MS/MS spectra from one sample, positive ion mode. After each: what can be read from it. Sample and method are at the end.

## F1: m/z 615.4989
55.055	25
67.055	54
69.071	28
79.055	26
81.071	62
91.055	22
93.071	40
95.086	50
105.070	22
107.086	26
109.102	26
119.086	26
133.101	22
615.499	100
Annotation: Likely formula C39H66O5 ([M+H]+, ion C39H67O5+). Class: Glycerolipids. (p = 0.96). CE 27.5.
Peak formulas, by exact mass: m/z 615.499 precursor; m/z 133.101 C10H13+; m/z 119.086 C9H11+; m/z 109.102 C8H13+; m/z 107.086 C8H11+; m/z 105.070 C8H9+; m/z 95.086 C7H11+; m/z 93.071 C7H9+; m/z 91.055 C7H7+; m/z 81.071 C6H9+; m/z 79.055 C6H7+; m/z 69.071 C5H9+; m/z 67.055 C5H7+; m/z 55.055 C4H7+

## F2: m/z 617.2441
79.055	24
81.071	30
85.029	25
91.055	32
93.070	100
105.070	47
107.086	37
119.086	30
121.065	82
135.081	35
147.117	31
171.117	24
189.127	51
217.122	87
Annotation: Best ion formula, uncertain: C28H41O15+. (p = 0.76). CE 27.5.
Peak formulas, by exact mass: m/z 217.122 C14H17O2+; m/z 189.127 C13H17O+; m/z 171.117 C13H15+; m/z 147.117 C11H15+; m/z 135.081 C9H11O+; m/z 121.065 C8H9O+; m/z 119.086 C9H11+; m/z 107.086 C8H11+; m/z 105.070 C8H9+; m/z 93.070 C7H9+; m/z 91.055 C7H7+; m/z 85.029 C4H5O2+; m/z 81.071 C6H9+; m/z 79.055 C6H7+

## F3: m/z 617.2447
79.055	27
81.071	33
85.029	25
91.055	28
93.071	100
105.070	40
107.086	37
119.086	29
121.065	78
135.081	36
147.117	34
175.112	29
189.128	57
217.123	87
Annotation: Best ion formula, uncertain: C28H41O15+. (p = 0.76). CE 27.5.
Peak formulas, by exact mass: m/z 217.123 C14H17O2+; m/z 189.128 C13H17O+; m/z 175.112 C12H15O+; m/z 147.117 C11H15+; m/z 135.081 C9H11O+; m/z 121.065 C8H9O+; m/z 119.086 C9H11+; m/z 107.086 C8H11+; m/z 105.070 C8H9+; m/z 93.071 C7H9+; m/z 91.055 C7H7+; m/z 85.029 C4H5O2+; m/z 81.071 C6H9+; m/z 79.055 C6H7+

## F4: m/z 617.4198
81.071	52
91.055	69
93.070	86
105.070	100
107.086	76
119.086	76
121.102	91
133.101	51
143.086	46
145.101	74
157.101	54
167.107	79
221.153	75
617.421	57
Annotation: Likely formula C40H56O5 ([M+H]+, ion C40H57O5+). (p = 0.86). CE 27.5.
Peak formulas, by exact mass: m/z 617.421 precursor; m/z 167.107 C10H15O2+; m/z 157.101 C12H13+; m/z 145.101 C11H13+; m/z 143.086 C11H11+; m/z 133.101 C10H13+; m/z 121.102 C9H13+; m/z 119.086 C9H11+; m/z 107.086 C8H11+; m/z 105.070 C8H9+; m/z 93.070 C7H9+; m/z 91.055 C7H7+; m/z 81.071 C6H9+

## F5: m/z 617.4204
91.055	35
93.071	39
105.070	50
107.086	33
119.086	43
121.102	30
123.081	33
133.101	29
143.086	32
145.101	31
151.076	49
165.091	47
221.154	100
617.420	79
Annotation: Formula only (level 4): C40H56O5, [M+H]+. CE 27.5.
Peak formulas, by exact mass: m/z 617.420 precursor; m/z 221.154 C14H21O2+; m/z 165.091 C10H13O2+; m/z 151.076 C9H11O2+; m/z 145.101 C11H13+; m/z 143.086 C11H11+; m/z 133.101 C10H13+; m/z 123.081 C8H11O+; m/z 121.102 C9H13+; m/z 119.086 C9H11+; m/z 107.086 C8H11+; m/z 105.070 C8H9+; m/z 93.071 C7H9+; m/z 91.055 C7H7+

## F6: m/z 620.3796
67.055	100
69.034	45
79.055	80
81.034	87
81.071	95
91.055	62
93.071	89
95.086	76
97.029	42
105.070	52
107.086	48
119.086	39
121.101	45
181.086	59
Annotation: Composition C34H54NO9+; not identified further. (p = 0.97). CE 27.5.
Peak formulas, by exact mass: m/z 181.086 C10H13O3+; m/z 121.101 C9H13+; m/z 119.086 C9H11+; m/z 107.086 C8H11+; m/z 105.070 C8H9+; m/z 97.029 C5H5O2+; m/z 95.086 C7H11+; m/z 93.071 C7H9+; m/z 91.055 C7H7+; m/z 81.071 C6H9+; m/z 81.034 C5H5O+; m/z 79.055 C6H7+; m/z 69.034 C4H5O+; m/z 67.055 C5H7+

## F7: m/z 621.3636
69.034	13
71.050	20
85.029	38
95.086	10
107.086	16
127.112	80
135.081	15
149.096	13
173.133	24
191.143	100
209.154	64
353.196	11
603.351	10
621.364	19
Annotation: Best ion formula, uncertain: C34H53O10+. (p = 0.83). CE 27.5.
Peak formulas, by exact mass: m/z 621.364 precursor; m/z 353.196 C19H29O6+; m/z 209.154 C13H21O2+; m/z 191.143 C13H19O+; m/z 173.133 C13H17+; m/z 149.096 C10H13O+; m/z 135.081 C9H11O+; m/z 127.112 C8H15O+; m/z 107.086 C8H11+; m/z 95.086 C7H11+; m/z 85.029 C4H5O2+; m/z 71.050 C4H7O+; m/z 69.034 C4H5O+

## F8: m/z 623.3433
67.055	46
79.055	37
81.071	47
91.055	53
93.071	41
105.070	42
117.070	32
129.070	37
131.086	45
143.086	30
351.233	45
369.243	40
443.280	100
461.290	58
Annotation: Composition C33H51O11+; not identified further. (p = 0.97). CE 27.5.
Peak formulas, by exact mass: m/z 461.290 C27H41O6+ (C6H10O5 lost); m/z 443.280 C27H39O5+ (C6H12O6 lost); m/z 369.243 C24H33O3+; m/z 351.233 C24H31O2+; m/z 143.086 C11H11+; m/z 131.086 C10H11+; m/z 129.070 C10H9+; m/z 117.070 C9H9+; m/z 105.070 C8H9+; m/z 93.071 C7H9+; m/z 91.055 C7H7+; m/z 81.071 C6H9+; m/z 79.055 C6H7+; m/z 67.055 C5H7+

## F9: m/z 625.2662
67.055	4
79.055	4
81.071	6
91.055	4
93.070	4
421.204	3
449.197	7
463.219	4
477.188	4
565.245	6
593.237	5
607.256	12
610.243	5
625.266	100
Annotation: Likely formula C35H36N4O7 ([M+H]+, ion C35H37N4O7+). (p = 0.96). CE 27.5.
Ranked candidates for C35H36N4O7 [M+H]+: CC1=C(CCC(=O)O)C2=CC3=NC(=Cc4[nH]c(c(=C(C)O)c4C)=CC4=NC(=CC1=N2)C(CCC(=O)O)=C4C)C(C)=C3CCC(=O)O (0.15); something else (0.85)
Peak formulas, by exact mass: m/z 625.266 precursor; m/z 610.243 C34H34N4O7+•; m/z 607.256 C35H35N4O6+ (H2O lost); m/z 565.245 C33H33N4O5+ (C2H4O2 lost); m/z 449.197 C27H29O6+ (C8H8N4O lost); m/z 421.204 C27H25N4O+; m/z 93.070 C7H9+; m/z 91.055 C7H7+; m/z 81.071 C6H9+; m/z 79.055 C6H7+; m/z 67.055 C5H7+

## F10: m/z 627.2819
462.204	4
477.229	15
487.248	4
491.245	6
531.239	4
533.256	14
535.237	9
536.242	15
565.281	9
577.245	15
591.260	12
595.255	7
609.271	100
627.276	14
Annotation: Likely formula C35H38N4O7 ([M+H]+, ion C35H39N4O7+). Class: Tetrapyrroles and derivatives. (p = 0.94). CE 27.5.
Peak formulas, by exact mass: m/z 627.276 precursor; m/z 609.271 C35H37N4O6+ (H2O lost); m/z 595.255 C34H35N4O6+ (CH4O lost); m/z 591.260 C35H35N4O5+ (2 H2O lost); m/z 577.245 C34H33N4O5+ (CH6O2 lost); m/z 565.281 C34H37N4O4+ (CH2O3 lost); m/z 536.242 C29H34N3O7+ (C6H5N lost); m/z 535.237 C32H31N4O4+ (C3H8O3 lost); m/z 462.204 C26H28N3O5+ (C9H11NO2 lost)

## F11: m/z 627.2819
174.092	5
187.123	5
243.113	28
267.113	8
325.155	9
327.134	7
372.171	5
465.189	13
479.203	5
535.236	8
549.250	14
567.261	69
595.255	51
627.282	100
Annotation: Likely formula C35H38N4O7 ([M+H]+, ion C35H39N4O7+). Class: Tetrapyrroles and derivatives. (p = 0.98). CE 27.5.
Ranked candidates for C35H38N4O7 [M+H]+: C=CC1=C(C)C(=CC2=NC(=C3c4[nH]c(Cc5[nH]c(C=O)c(C)c5CC)c(C)c4C(=O)C3C(=O)OC)C(CCC(=O)O)C2C)NC1=O (0.11); something else (0.89)
Peak formulas, by exact mass: m/z 627.282 precursor; m/z 567.261 C33H35N4O5+ (C2H4O2 lost); m/z 549.250 C33H33N4O4+ (C2H6O3 lost); m/z 535.236 C32H31N4O4+ (C3H8O3 lost); m/z 372.171 C23H22N3O2+; m/z 327.134 C18H19N2O4+; m/z 325.155 C19H21N2O3+; m/z 267.113 C16H15N2O2+; m/z 243.113 C14H15N2O2+; m/z 187.123 C12H15N2+; m/z 174.092 C11H12NO+

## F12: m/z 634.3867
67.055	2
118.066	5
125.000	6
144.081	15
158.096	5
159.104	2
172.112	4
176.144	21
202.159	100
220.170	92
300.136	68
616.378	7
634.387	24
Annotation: Ion C35H57NO7P+; neutral C35H56NO7P, RDBE 9; structure open. CE 27.5.
Peak formulas, by exact mass: m/z 634.387 precursor; m/z 616.378 C35H55NO6P+ (H2O lost); m/z 300.136 C14H23NO4P+; m/z 220.170 C14H22NO+; m/z 202.159 C14H20N+; m/z 176.144 C12H18N+; m/z 172.112 C12H14N+; m/z 158.096 C11H12N+; m/z 144.081 C10H10N+; m/z 125.000 C2H6O4P+; m/z 118.066 C8H8N+

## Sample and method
Source given for the study: Helianthus annuus
Instrument: Q Exactive
Data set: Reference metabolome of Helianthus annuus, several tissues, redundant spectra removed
